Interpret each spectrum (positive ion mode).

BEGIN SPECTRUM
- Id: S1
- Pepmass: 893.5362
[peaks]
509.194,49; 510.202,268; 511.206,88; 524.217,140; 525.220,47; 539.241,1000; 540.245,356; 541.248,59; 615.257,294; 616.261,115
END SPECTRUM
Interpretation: Unassigned. RT = 24.4 min

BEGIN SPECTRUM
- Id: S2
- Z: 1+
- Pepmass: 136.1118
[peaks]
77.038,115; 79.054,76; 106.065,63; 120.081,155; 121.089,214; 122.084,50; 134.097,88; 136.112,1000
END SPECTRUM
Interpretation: Fragments: 120.081 C8H10N+, 106.065 C7H8N+, 79.054 C6H7+, 77.038 C6H5+. Ion formula C9H14N+; adduct and structure open. RT = 25.7 min

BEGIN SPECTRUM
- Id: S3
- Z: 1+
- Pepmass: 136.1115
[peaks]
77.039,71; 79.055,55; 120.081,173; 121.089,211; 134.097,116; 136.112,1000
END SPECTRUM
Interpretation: Peaks explained: 120.081 C8H10N+, 79.055 C6H7+, 77.039 C6H5+. Ion formula C9H14N+; adduct and structure open. RT = 25.1 min

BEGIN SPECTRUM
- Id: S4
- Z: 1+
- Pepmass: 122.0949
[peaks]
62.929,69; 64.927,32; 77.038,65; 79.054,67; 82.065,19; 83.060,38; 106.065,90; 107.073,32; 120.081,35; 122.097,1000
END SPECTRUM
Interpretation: Fragments: 106.065 C7H8N+, 82.065 C5H8N+, 79.054 C6H7+, 77.038 C6H5+. Likely formula C8H11N ([M+H]+, ion C8H12N+). RT = 27.1 min.
Chance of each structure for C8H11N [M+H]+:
2,5-Xylidine, Cc1ccc(C)c(N)c1: 0.20
2,3-Xylidine, Cc1cccc(N)c1C: 0.11
2,4-Dimethylaniline, Cc1ccc(N)c(C)c1: 0.07
N,N-Dimethylaniline, CN(C)c1ccccc1: 0.07
3,5-Xylidine, Cc1cc(C)cc(N)c1: 0.06
not listed: 0.49

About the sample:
Source: Pseudo-nitzschia multistriata
Instrument: Bruker Daltonics maXis series
Medium: artificial sea water
Material: cell pellet endo-metabolites
Dataset: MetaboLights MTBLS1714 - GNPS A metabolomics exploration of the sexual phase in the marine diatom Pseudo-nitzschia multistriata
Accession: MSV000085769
